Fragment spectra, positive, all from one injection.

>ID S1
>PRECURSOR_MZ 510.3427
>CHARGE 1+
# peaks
[91.0542, 106] C7H7+
[93.0700, 153] C7H9+
[105.0701, 148] C8H9+
[107.0856, 109] C8H11+
[113.0597, 102] C6H9O2+
[119.0854, 110] C9H11+
[121.1013, 77] C9H13+
[131.0857, 293] C10H11+
[133.1013, 421]
[141.0549, 109] C7H9O3+
[145.1014, 219] C11H13+
[147.1169, 463] C11H15+
[149.0963, 644] C10H13O+
[151.1120, 295] C10H15O+
[153.0913, 76] C9H13O2+
[163.1119, 242] C11H15O+
[167.1068, 901] C10H15O2+
[169.0860, 74] C9H13O3+
[175.1119, 161] C12H15O+
[185.1329, 80] C14H17+
[191.1068, 362] C12H15O2+
[193.1227, 104] C12H17O2+
[205.1223, 171] C13H17O2+
[207.1378, 223] C13H19O2+
[209.1170, 166] C12H17O3+
[223.1331, 999] C13H19O3+
[225.1486, 462] C13H21O3+
[227.1273, 107] C12H19O4+
[241.1436, 888] C13H21O4+
[309.1844, 90]
[337.1809, 80]
[369.2053, 114]
[383.2218, 98]
[401.2332, 163]
[443.2397, 94]
[475.2698, 446]
ID: C28H48NO7+; most likely C28H44O7 as [M+NH4]+. No structure assigned. Elutes at 635 s.

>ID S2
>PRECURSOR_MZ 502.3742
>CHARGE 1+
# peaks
[81.0701, 162] C6H9+
[85.1016, 162] C6H13+
[89.0599, 999]
[91.0543, 139] C7H7+
[93.0702, 188] C7H9+
[95.0857, 135] C7H11+
[105.0699, 164] C8H9+
[107.0856, 192] C8H11+
[109.1015, 177] C8H13+
[119.0857, 164] C9H11+
[121.0649, 600] C8H9O+
[121.1018, 156] C9H13+
[131.0859, 173] C10H11+
[133.0861, 696]
[133.1012, 267]
[135.0806, 212] C9H11O+
[145.1015, 214] C11H13+
[147.0808, 227] C10H11O+
[147.1170, 259] C11H15+
[149.0965, 404] C10H13O+
[151.1123, 231] C10H15O+
[163.1123, 206] C11H15O+
[165.0914, 460] C10H13O2+
[167.1062, 150] C10H15O2+
[175.1124, 237] C12H15O+
[191.1070, 140] C12H15O2+
[207.0653, 203] C11H11O4+
[209.1168, 182] C12H17O3+
[223.1327, 140] C13H19O3+
[225.1477, 194]
[247.2059, 189] C17H27O+
[291.2327, 390]
[311.2593, 147] C19H35O3+
[313.2640, 304]
[359.2071, 434] C18H31O7+
[485.3483, 326] C27H49O7+ (NH3 lost)
ID: Ion formula C27H52NO7+; adduct and structure open. Elutes at 634 s.

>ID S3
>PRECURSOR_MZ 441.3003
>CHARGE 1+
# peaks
[107.0493, 355] C7H7O+
[133.0648, 130] C9H9O+
[133.1012, 36]
[147.0810, 51] C10H11O+
[161.0965, 56] C11H13O+
[163.1120, 898] C11H15O+
[173.0968, 43] C12H13O+
[175.1113, 61] C12H15O+
[187.0756, 54] C12H11O2+
[189.1274, 38]
[199.0758, 40] C13H11O2+
[203.1068, 30]
[203.1437, 50] C14H19O+
[213.0912, 40] C14H13O2+
[219.1746, 869] C15H23O+
[223.1329, 186] C13H19O3+
[235.1328, 85] C14H19O3+
[251.1416, 35]
[255.1383, 220] C17H19O2+
[269.1532, 98] C18H21O2+
[273.1105, 51]
[297.1500, 72]
[311.1669, 53]
[311.2000, 183] C21H27O2+
[314.8909, 30]
[314.9625, 65]
[314.9968, 67]
[325.2140, 31]
[329.1751, 999] C20H25O4+
[353.2119, 52] C23H29O3+ (C5H12O lost)
[367.2642, 80] C25H35O2+ (C3H6O2 lost)
[373.9879, 30]
[385.2376, 759] C24H33O4+ (C4H8 lost)
[385.2870, 49]
[434.2301, 31]
[441.3008, 699] precursor
ID: C28H41O4+; most likely C28H40O4 as [M+H]+. No structure assigned. Elutes at 659 s.

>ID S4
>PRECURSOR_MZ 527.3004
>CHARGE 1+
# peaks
[89.0598, 105]
[91.0542, 85] C7H7+
[93.0699, 101] C7H9+
[95.0855, 96] C7H11+
[105.0700, 109] C8H9+
[107.0857, 85] C8H11+
[119.0860, 134] C9H11+
[131.0855, 134] C10H11+
[133.1011, 310]
[143.0857, 124] C11H11+
[145.1013, 97] C11H13+
[147.1170, 220] C11H15+
[151.1119, 105] C10H15O+
[157.1011, 115] C12H13+
[159.1172, 99] C12H15+
[171.0809, 90] C12H11O+
[171.1170, 196] C13H15+
[175.1121, 142] C12H15O+
[187.1117, 92] C13H15O+
[198.9743, 105]
[199.1118, 82] C14H15O+
[203.1069, 86] C13H15O2+
[213.1274, 182] C15H17O+
[227.1438, 150] C16H19O+
[231.1386, 93] C15H19O2+
[235.1331, 119] C14H19O3+
[255.1382, 89] C17H19O2+
[287.1644, 299] C18H23O3+
[367.1920, 164]
[435.1882, 100]
[435.2532, 306] C28H35O4+ (C3H8O3 lost)
[440.2182, 90]
[449.2687, 115] C29H37O4+ (C2H6O3 lost)
[453.2273, 123] C27H33O6+ (C4H10O lost)
[477.2645, 110] C30H37O5+ (CH6O2 lost)
[509.2891, 999] C31H41O6+ (H2O lost)
ID: Ion formula C31H43O7+; adduct and structure open. Elutes at 640 s.

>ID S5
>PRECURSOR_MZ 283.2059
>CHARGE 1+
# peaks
[107.0856, 37] C8H11+
[121.1011, 12] C9H13+
[133.1011, 25]
[135.1169, 19] C10H15+
[143.0856, 17] C11H11+
[147.1167, 13] C11H15+
[157.1014, 26] C12H13+
[167.0857, 13] C13H11+
[171.0806, 14] C12H11O+
[171.1171, 27] C13H15+
[181.1012, 46] C14H13+
[183.1174, 13] C14H15+
[185.0962, 17] C13H13O+ (C7H14 lost)
[185.1328, 114] C14H17+ (C6H10O lost)
[187.1119, 19] C13H15O+ (C7H12 lost)
[197.0957, 12] C14H13O+ (C6H14 lost)
[197.1328, 15] C15H17+ (C5H10O lost)
[199.1124, 20] C14H15O+ (C6H12 lost)
[199.1493, 16] C15H19+ (C5H8O lost)
[207.1167, 15]
[213.1272, 13] C15H17O+ (C5H10 lost)
[213.1635, 25] C16H21+ (C4H6O lost)
[214.1722, 28] C16H22+•
[215.1444, 17]
[222.1410, 25] C17H18+•
[223.1485, 121] C17H19+ (C3H8O lost)
[225.1280, 17] C16H17O+ (C4H10 lost)
[227.1438, 27] C16H19O+ (C4H8 lost)
[227.1788, 16] C17H23+ (C3H4O lost)
[239.1795, 12] C18H23+ (C2H4O lost)
[240.1512, 25] C17H20O+•
[241.1585, 38] C17H21O+ (C3H6 lost)
[241.1954, 21] C18H25+ (C2H2O lost)
[255.2118, 35] C19H27+ (CO lost)
[265.1952, 115] C20H25+ (H2O lost)
[283.2060, 999] precursor
ID: Ion formula C20H27O+; adduct and structure open. Elutes at 660 s.

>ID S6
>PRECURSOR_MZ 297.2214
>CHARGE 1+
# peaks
[81.0701, 63] C6H9+
[91.0541, 25] C7H7+
[93.0700, 47] C7H9+
[95.0856, 86] C7H11+
[105.0700, 51] C8H9+
[107.0856, 75] C8H11+
[109.1014, 57] C8H13+
[119.0855, 57] C9H11+
[121.1011, 50] C9H13+
[123.1170, 37] C9H15+
[131.0856, 41] C10H11+
[133.1013, 183]
[135.0806, 68] C9H11O+
[135.1167, 31] C10H15+
[143.0851, 25] C11H11+
[145.1014, 33] C11H13+
[147.1168, 32] C11H15+
[149.0965, 73] C10H13O+
[157.1013, 31] C12H13+
[159.1170, 56] C12H15+
[171.1166, 29] C13H15+
[173.0962, 163] C12H13O+
[173.1322, 28] C13H17+
[177.1274, 39] C12H17O+
[183.1161, 27] C14H15+
[187.1113, 27] C13H15O+
[191.1431, 143] C13H19O+
[199.1118, 38] C14H15O+ (C7H14 lost)
[211.1489, 36] C16H19+ (C5H10O lost)
[213.1277, 30] C15H17O+ (C6H12 lost)
[215.1431, 42] C15H19O+ (C6H10 lost)
[223.1486, 34] C17H19+ (C4H10O lost)
[241.1592, 51] C17H21O+ (C4H8 lost)
[255.1745, 65] C18H23O+ (C3H6 lost)
[279.2112, 42] C21H27+ (H2O lost)
[297.2205, 999] precursor
ID: Ion formula C21H29O+; adduct and structure open. Elutes at 648 s.

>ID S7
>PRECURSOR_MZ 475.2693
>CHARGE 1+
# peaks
[91.0543, 153] C7H7+
[97.0649, 146] C6H9O+
[105.0702, 332] C8H9+
[113.0598, 458] C6H9O2+
[119.0858, 194] C9H11+
[133.1013, 667]
[141.0547, 452] C7H9O3+
[147.1170, 789] C11H15+
[169.0502, 275] C8H9O4+
[173.0810, 189] C8H13O4+
[175.1118, 276] C12H15O+
[185.1329, 229] C14H17+
[199.1478, 182] C15H19+
[201.0758, 317] C9H13O5+
[207.1369, 227]
[249.1681, 135]
[259.1708, 187]
[267.1743, 144] C19H23O+
[277.1581, 192]
[281.1541, 169] C19H21O2+
[291.1748, 198]
[295.1700, 266] C20H23O2+
[309.1847, 377] C21H25O2+
[313.1808, 151] C20H25O3+
[323.2009, 190] C22H27O2+
[327.1953, 321] C21H27O3+
[337.1800, 467]
[341.2113, 209] C22H29O3+
[351.1964, 389]
[369.2063, 583] C23H29O4+
[383.2217, 435] C24H31O4+ (C3H8O3 lost)
[401.2327, 947] C24H33O5+ (C3H6O2 lost)
[411.2188, 270]
[415.2490, 167] C25H35O5+ (C2H4O2 lost)
[443.2436, 472] C26H35O6+ (CH4O lost)
[475.2700, 999] precursor
ID: Ion formula C27H39O7+; adduct and structure open. Elutes at 642 s.

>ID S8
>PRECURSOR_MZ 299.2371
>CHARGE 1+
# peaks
[81.0702, 23] C6H9+
[93.0700, 26] C7H9+
[95.0857, 64] C7H11+
[105.0699, 33] C8H9+
[107.0855, 48] C8H11+
[109.1012, 34] C8H13+
[119.0855, 31] C9H11+
[121.1012, 23] C9H13+
[123.1165, 19] C9H15+
[131.0854, 17] C10H11+
[133.1013, 144]
[135.1167, 36] C10H15+
[139.1114, 18] C9H15O+
[145.1011, 27] C11H13+
[147.1170, 22] C11H15+
[153.1278, 37] C10H17O+
[159.0808, 18] C11H11O+
[159.1171, 75] C12H15+
[169.1013, 18] C13H13+
[173.0965, 68] C12H13O+
[173.1324, 17] C13H17+
[179.1431, 51] C12H19O+
[183.1173, 23] C14H15+
[185.1327, 19] C14H17+
[187.1118, 31] C13H15O+
[191.1429, 24] C13H19O+
[193.1588, 184] C13H21O+
[211.1485, 61] C16H19+ (C5H12O lost)
[217.1590, 34] C15H21O+ (C6H10 lost)
[229.1591, 25] C16H21O+ (C5H10 lost)
[231.1747, 37] C16H23O+ (C5H8 lost)
[243.1747, 34] C17H23O+ (C4H8 lost)
[257.1900, 86] C18H25O+ (C3H6 lost)
[271.2421, 32] C20H31+ (CO lost)
[281.2270, 55] C21H29+ (H2O lost)
[299.2373, 999] precursor
ID: Ion formula C21H31O+; adduct and structure open. Elutes at 659 s.

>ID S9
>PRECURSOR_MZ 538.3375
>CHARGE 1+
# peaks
[81.0701, 73] C6H9+
[91.0543, 82] C7H7+
[93.0700, 108] C7H9+
[95.0856, 87] C7H11+
[105.0699, 95] C8H9+
[107.0856, 66] C8H11+
[109.0649, 85] C7H9O+
[109.1012, 65] C8H13+
[113.0600, 90] C6H9O2+
[119.0857, 81] C9H11+
[121.1014, 67] C9H13+
[131.0860, 107] C10H11+
[133.1012, 400]
[141.0549, 105] C7H9O3+
[145.1012, 82] C11H13+
[147.1170, 450] C11H15+
[149.0963, 81] C10H13O+
[151.1119, 425] C10H15O+
[157.1013, 71] C12H13+
[159.1172, 77] C12H15+
[169.0863, 81] C9H13O3+
[175.1116, 166] C12H15O+
[193.1228, 139] C12H17O2+
[207.1379, 341] C13H19O2+
[223.1328, 64] C13H19O3+
[225.1485, 999] C13H21O3+
[309.1845, 74]
[327.1951, 69]
[337.1804, 85]
[351.1967, 104]
[369.2059, 178]
[383.2218, 110]
[401.2336, 228]
[411.2176, 85]
[443.2477, 98]
[475.2696, 986] C27H39O7+ (C2H9NO lost)
ID: C29H48NO8+; most likely C29H44O8 as [M+NH4]+. No structure assigned. Elutes at 637 s.

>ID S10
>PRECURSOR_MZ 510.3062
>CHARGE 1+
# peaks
[91.0541, 98] C7H7+
[93.0701, 141] C7H9+
[105.0700, 148] C8H9+
[113.0597, 74] C6H9O2+
[131.0857, 194] C10H11+
[133.1013, 659]
[141.0546, 84] C7H9O3+
[145.1013, 111] C11H13+
[147.1169, 690] C11H15+
[149.0963, 171] C10H13O+
[151.1119, 484] C10H15O+
[153.0911, 116] C9H13O2+
[167.1067, 70] C10H15O2+
[169.0863, 90] C9H13O3+
[173.0809, 71] C8H13O4+
[175.1119, 271] C12H15O+
[191.1071, 118] C12H15O2+
[193.1227, 128] C12H17O2+
[205.1222, 78] C13H17O2+
[207.1382, 484] C13H19O2+
[223.1328, 291] C13H19O3+
[225.1487, 999] C13H21O3+
[237.1113, 107]
[277.0986, 109]
[295.1693, 97]
[309.1846, 129]
[327.1956, 133]
[337.1795, 127]
[351.1962, 131]
[369.2068, 237]
[383.2217, 128] C24H31O4+
[401.2328, 326] C24H33O5+
[411.2161, 145] C25H31O5+ (C2H13NO3 lost)
[433.2591, 183] C25H37O6+ (C2H7NO2 lost)
[443.2427, 317] C26H35O6+ (CH9NO2 lost)
[475.2695, 761] C27H39O7+ (H2O + NH3 lost)
ID: C27H44NO8+; most likely C27H40O8 as [M+NH4]+. No structure assigned. Elutes at 638 s.

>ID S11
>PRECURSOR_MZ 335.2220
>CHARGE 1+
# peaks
[79.0544, 135] C6H7+
[81.0701, 159] C6H9+
[91.0545, 85] C7H7+
[93.0700, 188] C7H9+
[95.0856, 132] C7H11+
[97.0649, 127] C6H9O+
[97.1015, 69] C7H13+
[105.0701, 81] C8H9+
[107.0856, 224] C8H11+
[109.1014, 161] C8H13+
[117.0700, 77] C9H9+
[119.0855, 103] C9H11+
[121.1014, 98] C9H13+
[123.0807, 71] C8H11O+
[125.0961, 113] C8H13O+
[131.0857, 86] C10H11+
[133.1015, 66]
[135.0807, 119] C9H11O+
[135.1170, 121] C10H15+
[137.0963, 62] C9H13O+
[145.1013, 109] C11H13+
[147.1172, 85] C11H15+
[149.0961, 71] C10H13O+
[159.1176, 66] C12H15+
[163.0756, 178] C10H11O2+
[175.1124, 78] C12H15O+
[187.1484, 64]
[188.1519, 62]
[191.1068, 514] C12H15O2+
[203.1429, 57] C14H19O+
[261.1853, 471]
[275.2014, 120] C18H27O2+ (C2H4O2 lost)
[289.2179, 77]
[303.1962, 129]
[317.2117, 999] C20H29O3+ (H2O lost)
[335.2199, 176] precursor
ID: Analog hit: FA 18:2;O3 | [M+H-2H2O]+ | delta +42.0106 | +C2H2O. That gives C20H31O4+. Treat the relationship as a lead only. Elutes at 632 s.

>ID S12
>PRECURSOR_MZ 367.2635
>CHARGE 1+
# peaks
[81.0699, 42] C6H9+
[95.0858, 42] C7H11+
[105.0699, 44] C8H9+
[119.0855, 165] C9H11+
[135.1171, 44] C10H15+
[149.0963, 175] C10H13O+
[163.1118, 329] C11H15O+
[193.1272, 39]
[213.1279, 112] C15H17O+
[219.1746, 265] C15H23O+
[255.1382, 418] C17H19O2+
[269.1895, 95] C19H25O+ (C6H10O lost)
[293.1923, 41]
[311.2014, 999] C21H27O2+ (C4H8 lost)
[314.8642, 70]
[314.9058, 93]
[314.9405, 55]
[325.2522, 70] C23H33O+ (C2H2O lost)
[367.2639, 786] precursor
ID: Ion formula C25H35O2+; adduct and structure open. Elutes at 667 s.

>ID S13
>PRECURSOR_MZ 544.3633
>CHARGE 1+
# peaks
[79.0545, 516] C6H7+
[81.0701, 438] C6H9+
[91.0544, 633] C7H7+
[93.0701, 723] C7H9+
[95.0855, 393] C7H11+
[105.0699, 705] C8H9+
[107.0856, 448] C8H11+
[117.0701, 562] C9H9+
[119.0856, 596] C9H11+
[121.1013, 310] C9H13+
[129.0700, 498] C10H9+
[131.0856, 999] C10H11+
[133.1014, 811]
[143.0857, 337] C11H11+
[145.1014, 661] C11H13+
[147.0806, 281] C10H11O+
[147.1171, 423] C11H15+
[149.0964, 633] C10H13O+
[151.1118, 595] C10H15O+
[155.0852, 354] C12H11+
[157.1015, 462] C12H13+
[159.1170, 304] C12H15+
[161.0963, 267] C11H13O+
[167.1067, 283] C10H15O2+
[169.1010, 397] C13H13+
[171.1168, 422] C13H15+
[183.1168, 354] C14H15+
[185.1331, 275] C14H17+
[187.1119, 275] C13H15O+
[191.1065, 258] C12H15O2+
[193.1224, 298] C12H17O2+
[197.1325, 265] C15H17+
[201.1274, 252] C14H17O+
[223.1324, 366] C13H19O3+
[267.1591, 275] C15H23O4+
[299.2002, 350] C20H27O2+
ID: Tentative composition C32H50NO6+. Elutes at 641 s.

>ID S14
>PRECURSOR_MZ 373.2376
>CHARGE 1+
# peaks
[79.0546, 44] C6H7+
[81.0700, 52] C6H9+
[93.0700, 56] C7H9+
[95.0856, 88] C7H11+
[105.0696, 44] C8H9+
[107.0857, 120] C8H11+
[109.1013, 115] C8H13+
[119.0855, 98] C9H11+
[121.1012, 69] C9H13+
[131.0854, 65] C10H11+
[133.1012, 130]
[135.1170, 50] C10H15+
[145.1009, 78] C11H13+
[147.1168, 118] C11H15+
[149.0963, 63] C10H13O+
[149.1333, 52] C11H17+
[151.1120, 120] C10H15O+
[157.1013, 135] C12H13+
[159.1170, 116] C12H15+
[161.0960, 45] C11H13O+
[173.1327, 82] C13H17+
[175.1120, 85] C12H15O+
[175.1484, 999] C13H19+
[177.1269, 50] C12H17O+
[199.1482, 210] C15H19+
[217.1382, 54]
[217.1591, 975] C15H21O+
[239.1804, 69] C18H23+
[263.1794, 60] C20H23+
[281.1910, 182] C20H25O+ (C3H8O3 lost)
[292.2363, 56]
[299.2004, 94] C20H27O2+ (C3H6O2 lost)
[313.2159, 91] C21H29O2+ (C2H4O2 lost)
[331.2291, 72]
[355.2266, 121] C23H31O3+ (H2O lost)
[373.2352, 100] precursor
ID: Ion formula C23H33O4+; adduct and structure open. Elutes at 653 s.

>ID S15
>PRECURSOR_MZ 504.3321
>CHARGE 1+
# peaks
[79.0547, 81] C6H7+
[81.0702, 84] C6H9+
[85.0286, 727] C4H5O2+
[91.0545, 84] C7H7+
[93.0700, 113] C7H9+
[95.0856, 107] C7H11+
[105.0701, 97] C8H9+
[107.0855, 149] C8H11+
[109.0650, 61] C7H9O+
[109.1014, 125] C8H13+
[117.0700, 69] C9H9+
[119.0856, 95] C9H11+
[121.1011, 69] C9H13+
[131.0856, 99] C10H11+
[133.1014, 199]
[135.1166, 70] C10H15+
[145.1014, 123] C11H13+
[147.1167, 132] C11H15+
[149.0966, 90] C10H13O+
[151.1118, 99] C10H15O+
[157.1011, 67] C12H13+
[159.1170, 69] C12H15+
[161.0961, 80] C11H13O+
[163.1117, 65] C11H15O+
[171.1175, 65] C13H15+
[175.1125, 211] C12H15O+
[185.1329, 62] C14H17+
[193.1222, 116] C12H17O2+
[199.1482, 60] C15H19+
[203.1067, 65] C13H15O2+
[221.1174, 999] C13H17O3+
[223.1334, 80] C13H19O3+
[225.1487, 61] C13H21O3+
[245.1544, 69] C16H21O2+
[277.1801, 338] C17H25O3+
[295.1924, 67]
ID: Ion formula C29H46NO6+; adduct and structure open. Elutes at 642 s.

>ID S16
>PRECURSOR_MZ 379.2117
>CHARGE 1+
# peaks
[93.0700, 56] C7H9+
[105.0700, 40] C8H9+
[113.0599, 53] C6H9O2+
[121.1014, 64] C9H13+
[131.0856, 54] C10H11+
[133.0650, 79] C9H9O+
[133.1013, 91]
[147.1169, 85] C11H15+
[149.0963, 147] C10H13O+
[151.1119, 44] C10H15O+
[155.0705, 279] C8H11O3+
[167.0705, 449] C9H11O3+
[175.1120, 498] C12H15O+
[181.0861, 99] C10H13O3+
[189.1277, 69] C13H17O+
[193.0861, 76] C11H13O3+
[195.1017, 36]
[197.0811, 41] C10H13O4+
[199.1118, 147] C14H15O+
[207.1380, 41] C13H19O2+
[209.1171, 47] C12H17O3+
[217.1227, 379] C14H17O2+
[219.1017, 60] C13H15O3+
[231.1020, 110] C14H15O3+
[233.1172, 62] C14H17O3+
[245.1173, 66] C15H17O3+
[247.1326, 39]
[249.1487, 60] C15H21O3+
[259.0970, 44]
[259.1321, 57]
[287.1645, 422] C18H23O3+ (C3H8O3 lost)
[301.1803, 270] C19H25O3+ (C2H6O3 lost)
[311.1644, 162] C20H23O3+ (CH8O3 lost)
[329.1751, 973] C20H25O4+ (CH6O2 lost)
[347.1857, 255] C20H27O5+ (CH4O lost)
[361.2013, 999] C21H29O5+ (H2O lost)
ID: Ion formula C21H31O6+; adduct and structure open. Elutes at 642 s.

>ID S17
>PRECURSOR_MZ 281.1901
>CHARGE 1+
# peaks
[81.0701, 19] C6H9+
[95.0855, 26] C7H11+
[105.0699, 30] C8H9+
[107.0855, 31] C8H11+
[109.1012, 32] C8H13+
[119.0856, 51] C9H11+
[121.1013, 24] C9H13+
[133.1013, 34]
[143.0855, 35] C11H11+
[155.0855, 16] C12H11+
[157.1016, 32] C12H13+
[159.0803, 18] C11H11O+
[161.0961, 18] C11H13O+
[169.1008, 24] C13H13+
[171.1168, 35] C13H15+
[183.1168, 48] C14H15+ (C6H10O lost)
[195.1170, 180] C15H15+ (C5H10O lost)
[197.1326, 64] C15H17+ (C5H8O lost)
[207.1176, 25] C16H15+ (C4H10O lost)
[209.1333, 26] C16H17+ (C4H8O lost)
[211.1120, 22] C15H15O+ (C5H10 lost)
[211.1479, 19] C16H19+ (C4H6O lost)
[221.1328, 38] C17H17+ (C3H8O lost)
[223.1483, 180] C17H19+ (C3H6O lost)
[224.1561, 25]
[225.1276, 39] C16H17O+ (C4H8 lost)
[237.1644, 41] C18H21+ (C2H4O lost)
[238.1363, 20]
[238.1716, 32]
[239.1432, 45] C17H19O+ (C3H6 lost)
[239.1797, 81] C18H23+ (C2H2O lost)
[251.1431, 51] C18H19O+ (C2H6 lost)
[253.1952, 35] C19H25+ (CO lost)
[263.1796, 47] C20H23+ (H2O lost)
[266.1668, 338] C19H22O+•
[281.1901, 999] precursor
ID: Ion formula C20H25O+; adduct and structure open. Elutes at 638 s.

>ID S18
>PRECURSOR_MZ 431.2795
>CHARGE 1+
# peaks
[79.0545, 178] C6H7+
[81.0702, 216] C6H9+
[83.0858, 161] C6H11+
[91.0543, 193] C7H7+
[93.0701, 254] C7H9+
[95.0856, 191] C7H11+
[105.0699, 302] C8H9+
[107.0856, 230] C8H11+
[109.1012, 176] C8H13+
[119.0855, 320] C9H11+
[121.1014, 224] C9H13+
[131.0860, 253] C10H11+
[133.1014, 999]
[135.1169, 303] C10H15+
[147.1169, 916] C11H15+
[149.1326, 301] C11H17+
[175.1123, 339] C12H15O+
[176.0922, 179]
[177.1284, 249] C12H17O+
[207.1381, 397] C13H19O2+
[209.1322, 186] C16H17+
[269.1547, 268] C18H21O2+
[271.1701, 169] C18H23O2+
[297.2215, 308] C21H29O+
[319.2996, 288]
[325.2159, 176] C22H29O2+
[336.3264, 453]
[339.2325, 308] C23H31O2+ (C3H8O3 lost)
[354.3381, 239]
[357.2435, 527] C23H33O3+ (C3H6O2 lost)
[368.3531, 497]
[371.2580, 282] C24H35O3+ (C2H4O2 lost)
[381.2416, 171]
[399.2536, 433] C25H35O4+ (CH4O lost)
[413.2674, 226]
[431.2804, 712] precursor
ID: Ion formula C26H39O5+; adduct and structure open. Elutes at 649 s.

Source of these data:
Source given for the study: Ocean Environmental Samples
Acquired on: Q Exactive
Setting: ocean, CCE P2107 cruise
Method: Q Exactive
Data set: 220420 CCEP2107JA EnvMetabOrbi
MassIVE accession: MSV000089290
